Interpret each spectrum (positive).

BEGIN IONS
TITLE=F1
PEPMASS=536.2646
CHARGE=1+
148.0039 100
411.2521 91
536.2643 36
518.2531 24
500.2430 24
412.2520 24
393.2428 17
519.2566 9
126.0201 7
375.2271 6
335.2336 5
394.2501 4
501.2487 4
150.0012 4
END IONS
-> Fragments: 518.2531 C26H41NNaO6S+, 412.2520 C22H38NO4S+, 411.2521 C24H36NaO4+. The ion is C26H43NNaO7S+. Likely class: Steroids and steroid derivatives. Confidence 0.99. tR 4.2 min.

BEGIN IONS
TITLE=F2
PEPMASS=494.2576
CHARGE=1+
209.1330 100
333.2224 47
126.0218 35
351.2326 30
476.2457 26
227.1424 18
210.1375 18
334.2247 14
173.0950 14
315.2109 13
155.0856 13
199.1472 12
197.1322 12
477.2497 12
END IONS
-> Main product ions: 476.2457 C26H38NO5S+, 351.2326 C24H31O2+, 333.2224 C24H29O+, 227.1424 C16H19O+, 209.1330 C16H17+, 126.0218 C2H8NO3S+. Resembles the [M+H-H2O]+ spectrum of a known compound (CC(CCC(=O)NCCS(=O)(=O)O)C1CCC2C3C(O)CC4CC(=O)CCC4(C)C3CC(O)C12C, m/z 496.2727); the precursor differs by -H2. 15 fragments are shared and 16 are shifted. That gives C26H40NO6S+. The scaffold is a hypothesis. tR 4.5 min.

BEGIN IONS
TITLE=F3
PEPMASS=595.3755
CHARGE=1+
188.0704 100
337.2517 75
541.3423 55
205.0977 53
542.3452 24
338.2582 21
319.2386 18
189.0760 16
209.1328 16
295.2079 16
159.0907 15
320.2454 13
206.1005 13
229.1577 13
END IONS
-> [M+H]+, C35H50N2O6, CC(CCC(=O)NC(Cc1c[nH]c2ccccc12)C(=O)O)C1CCC2C3C(O)CC4CC(O)CCC4(C)C3CC(O)C12C, Trp-CA [level 2]. tR 5.5 min.

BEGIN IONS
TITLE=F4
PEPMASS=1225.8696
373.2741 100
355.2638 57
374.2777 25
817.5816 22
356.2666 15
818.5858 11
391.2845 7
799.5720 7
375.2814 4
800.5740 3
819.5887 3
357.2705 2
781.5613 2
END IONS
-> Not annotated. tR 5.3 min.

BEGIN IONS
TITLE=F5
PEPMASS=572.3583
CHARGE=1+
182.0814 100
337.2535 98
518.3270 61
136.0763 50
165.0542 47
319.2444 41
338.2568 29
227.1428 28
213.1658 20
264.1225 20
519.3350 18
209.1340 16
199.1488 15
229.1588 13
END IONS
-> Peaks explained: 518.3270 C33H44NO4+, 337.2535 C24H33O+, 182.0814 C9H12NO3+, 136.0763 C8H10NO+. Tyr-CA, C33H49NO7, [M+H]+, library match (level 2). SMILES CC(CCC(=O)NC(Cc1ccc(O)cc1)C(=O)O)C1CCC2C3C(O)CC4CC(O)CCC4(C)C3CC(O)C12C. tR 5.1 min.

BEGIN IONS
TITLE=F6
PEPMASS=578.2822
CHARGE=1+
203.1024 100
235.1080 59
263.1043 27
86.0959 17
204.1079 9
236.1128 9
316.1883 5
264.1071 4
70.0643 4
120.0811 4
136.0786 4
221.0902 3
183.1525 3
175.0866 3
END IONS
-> Assigned ions: 235.1080 C12H15N2O3+, 203.1024 C8H15N2O4+, 86.0959 C5H12N+. Likely formula C27H39N5O9 ([M+H]+, ion C27H40N5O9+). Likely class: Polypeptides. Confidence 0.99. tR 3.4 min.
Candidates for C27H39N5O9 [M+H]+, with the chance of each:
  CC(C)CC(NC(=O)C(Cc1ccccc1)NC(=O)C(N)CC(=O)O)C(=O)N1CCCC1C(=O)NC(CO)C(=O)O (in silico): 0.11
  CCC(C)C(NC(=O)C(Cc1ccccc1)NC(=O)C(N)CC(=O)O)C(=O)N1CCCC1C(=O)NC(CO)C(=O)O (in silico): 0.07
  other: 0.82

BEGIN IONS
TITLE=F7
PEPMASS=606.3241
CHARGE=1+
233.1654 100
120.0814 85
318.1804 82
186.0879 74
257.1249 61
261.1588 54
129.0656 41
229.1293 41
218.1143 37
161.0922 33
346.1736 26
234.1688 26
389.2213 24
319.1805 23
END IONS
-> Main product ions: 233.1654 C14H21N2O+, 186.0879 C7H12N3O3+, 120.0814 C8H10N+. Likely formula C28H43N7O8 ([M+H]+, ion C28H44N7O8+). Likely class: Polypeptides. Confidence 0.97. tR 2.9 min.

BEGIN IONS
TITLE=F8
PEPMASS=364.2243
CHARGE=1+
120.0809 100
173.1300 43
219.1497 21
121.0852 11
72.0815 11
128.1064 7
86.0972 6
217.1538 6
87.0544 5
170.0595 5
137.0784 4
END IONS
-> Main product ions: 219.1497 C13H19N2O+, 120.0809 C8H10N+, 72.0815 C4H10N+. Likely formula C19H29N3O4 ([M+H]+, ion C19H30N3O4+). Confidence 0.98. tR 3.3 min.
Candidates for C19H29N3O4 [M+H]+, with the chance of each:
  Phe-Val-Val, CC(C)C(NC(=O)C(NC(=O)C(N)Cc1ccccc1)C(C)C)C(=O)O: 0.14
  Val-Phe-Val, CC(C)C(N)C(=O)NC(Cc1ccccc1)C(=O)NC(C(=O)O)C(C)C: 0.05
  other: 0.81

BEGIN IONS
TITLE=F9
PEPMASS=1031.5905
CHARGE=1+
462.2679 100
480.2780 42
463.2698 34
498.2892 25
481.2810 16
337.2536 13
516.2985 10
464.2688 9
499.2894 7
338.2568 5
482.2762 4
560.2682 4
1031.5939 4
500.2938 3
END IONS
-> Fragments: 516.2985 C26H46NO7S+, 498.2892 C26H44NO6S+, 480.2780 C26H42NO5S+, 464.2688 C22H42NO7S+, 462.2679 C26H40NO4S+, 337.2536 C24H33O+. The ion is C52H91N2O14S2+. Likely class: Steroids and steroid derivatives. Confidence 1.00. tR 4.5 min.
Candidates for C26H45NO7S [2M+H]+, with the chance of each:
  Taurocholic acid, CC(CCC(=O)NCCS(=O)(=O)O)C1CCC2C3C(O)CC4CC(O)CCC4(C)C3CC(O)C12C: 0.30
  CC1CC(O)CC2CC(O)C3C(CC(O)C4(C)C(C(C)CCC(=O)NCCS(=O)(=O)O)CCC34)C12: 0.03
  other: 0.67

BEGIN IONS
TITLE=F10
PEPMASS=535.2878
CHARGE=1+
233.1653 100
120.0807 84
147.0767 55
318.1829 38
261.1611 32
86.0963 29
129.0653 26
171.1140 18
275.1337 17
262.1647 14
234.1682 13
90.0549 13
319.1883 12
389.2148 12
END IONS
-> Likely formula C25H38N6O7 ([M+H]+, ion C25H39N6O7+). Likely class: Polypeptides. Confidence 0.95. tR 2.9 min.

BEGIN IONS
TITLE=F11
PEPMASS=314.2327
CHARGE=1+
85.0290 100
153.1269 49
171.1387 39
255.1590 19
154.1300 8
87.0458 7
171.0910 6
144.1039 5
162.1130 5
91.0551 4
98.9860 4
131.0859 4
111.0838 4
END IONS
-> Assigned ions: 153.1269 C10H17O+, 85.0290 C4H5O2+. The ion is C17H32NO4+. Likely class: Fatty Acyls. Confidence 1.00. tR 4.6 min.

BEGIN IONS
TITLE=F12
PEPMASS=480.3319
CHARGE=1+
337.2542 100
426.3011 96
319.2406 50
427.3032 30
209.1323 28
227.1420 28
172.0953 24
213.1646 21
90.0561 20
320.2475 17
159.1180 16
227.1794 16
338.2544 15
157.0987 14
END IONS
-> Peaks explained: 426.3011 C27H40NO3+, 338.2544 C16H36NO6+, 227.1794 C17H23+, 213.1646 C16H21+, 209.1323 C16H17+. Neutral formula C27H45NO6 ([M+H]+); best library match Ala-CA, SMILES CC(NC(=O)CCC(C)C1CCC2C3C(O)CC4CC(O)CCC4(C)C3CC(O)C12C)C(=O)O. tR 5.0 min.

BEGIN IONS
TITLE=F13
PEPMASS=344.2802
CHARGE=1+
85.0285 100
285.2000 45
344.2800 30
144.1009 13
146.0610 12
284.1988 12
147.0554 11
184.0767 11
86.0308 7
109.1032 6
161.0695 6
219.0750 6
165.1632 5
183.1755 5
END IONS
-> Fragment formulas: 165.1632 C12H21+, 85.0285 C4H5O2+. The ion is C19H38NO4+. Likely class: Fatty Acyls. Confidence 1.00. tR 5.4 min.

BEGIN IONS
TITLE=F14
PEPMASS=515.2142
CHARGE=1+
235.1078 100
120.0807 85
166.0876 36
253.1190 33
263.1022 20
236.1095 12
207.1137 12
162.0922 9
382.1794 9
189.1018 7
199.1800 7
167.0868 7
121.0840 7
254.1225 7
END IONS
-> Likely formula C25H30N4O8 ([M+H]+, ion C25H31N4O8+). Likely class: Polypeptides. Confidence 0.98. tR 3.5 min.
Candidates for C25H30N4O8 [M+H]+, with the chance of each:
  NC(CC(=O)O)C(=O)NC(Cc1ccccc1)C(=O)NC(CO)C(=O)NC(Cc1ccccc1)C(=O)O (in silico): 0.17
  NC(Cc1ccccc1)C(=O)NC(CC(=O)O)C(=O)NC(CO)C(=O)NC(Cc1ccccc1)C(=O)O (in silico): 0.05
  other: 0.78

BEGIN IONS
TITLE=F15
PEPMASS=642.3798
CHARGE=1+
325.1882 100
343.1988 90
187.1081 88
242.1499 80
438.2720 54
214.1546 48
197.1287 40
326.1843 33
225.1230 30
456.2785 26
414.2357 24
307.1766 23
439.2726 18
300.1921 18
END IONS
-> Fragment formulas: 438.2720 C21H36N5O5+, 242.1499 C11H20N3O3+, 214.1546 C10H20N3O2+, 187.1081 C8H15N2O3+. Likely formula C29H51N7O9 ([M+H]+, ion C29H52N7O9+). Confidence 0.93. tR 3.4 min.

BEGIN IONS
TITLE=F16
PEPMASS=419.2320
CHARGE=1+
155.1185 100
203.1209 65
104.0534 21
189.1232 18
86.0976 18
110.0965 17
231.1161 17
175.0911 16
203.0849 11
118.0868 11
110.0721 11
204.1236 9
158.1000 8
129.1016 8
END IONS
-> Fragments: 203.1209 C9H19N2OS+, 155.1185 C8H15N2O+. Likely formula C18H34N4O5S ([M+H]+, ion C18H35N4O5S+). Confidence 0.96. tR 2.9 min.
Candidates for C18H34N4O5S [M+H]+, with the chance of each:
  CSCCC(NC(=O)C(N)C(C)C)C(=O)NC(C)C(=O)NC(C(=O)O)C(C)C (in silico): 0.19
  other: 0.81

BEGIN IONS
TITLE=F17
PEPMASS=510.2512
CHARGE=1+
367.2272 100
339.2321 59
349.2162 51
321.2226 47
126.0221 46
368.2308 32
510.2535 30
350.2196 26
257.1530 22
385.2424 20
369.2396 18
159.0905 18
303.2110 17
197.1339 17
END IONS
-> Main product ions: 367.2272 C24H31O3+, 339.2321 C23H31O2+. [M+H]+ of C26H39NO7S; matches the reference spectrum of CC(CCC(=O)NCCS(=O)(=O)O)C1CCC2C3C(=O)CC4CC(=O)CCC4(C)C3CC(=O)C12C. tR 3.9 min.

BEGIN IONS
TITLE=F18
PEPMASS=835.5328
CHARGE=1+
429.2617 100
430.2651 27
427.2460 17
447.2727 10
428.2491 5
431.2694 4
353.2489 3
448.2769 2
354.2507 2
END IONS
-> Fragment formulas: 429.2617 C24H38NaO5+, 427.2460 C24H36NaO5+. The ion is C48H76NaO10+. Likely class: Steroids and steroid derivatives. Confidence 0.97. tR 4.9 min.

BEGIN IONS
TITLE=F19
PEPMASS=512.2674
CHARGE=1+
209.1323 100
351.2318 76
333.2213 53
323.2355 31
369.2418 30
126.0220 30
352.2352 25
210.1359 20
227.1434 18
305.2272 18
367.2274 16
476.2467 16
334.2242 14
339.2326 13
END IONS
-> Assigned ions: 369.2418 C24H33O3+, 351.2318 C24H31O2+, 333.2213 C24H29O+, 209.1323 C16H17+. Likely formula C26H41NO7S ([M+H]+, ion C26H42NO7S+). Likely class: Steroids and steroid derivatives. Confidence 0.74. tR 3.9 min.
Candidates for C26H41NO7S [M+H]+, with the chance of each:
  CC(CCC(=O)NCCS(=O)(=O)O)C1CCC2C3C(O)CC4=CC(=O)CCC4(C)C3CC(O)C12C (in silico): 0.11
  other: 0.89

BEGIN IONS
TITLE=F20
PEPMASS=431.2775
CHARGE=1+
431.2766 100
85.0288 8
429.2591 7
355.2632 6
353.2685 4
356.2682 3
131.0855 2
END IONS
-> Fragment formulas: 355.2632 C24H35O2+, 85.0288 C4H5O2+. The ion is C24H40NaO5+. Confidence 0.92. tR 5.3 min.

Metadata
Species: Acinonyx jubatus
MS platform: maXis
Study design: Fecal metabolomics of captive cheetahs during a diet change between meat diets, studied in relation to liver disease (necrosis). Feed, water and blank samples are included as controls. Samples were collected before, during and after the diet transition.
Sample metadata: treatment: diet change to new meat diet; health: healthy; material: feces; method: C18 positive ESI maXis; time: DAY 10
Data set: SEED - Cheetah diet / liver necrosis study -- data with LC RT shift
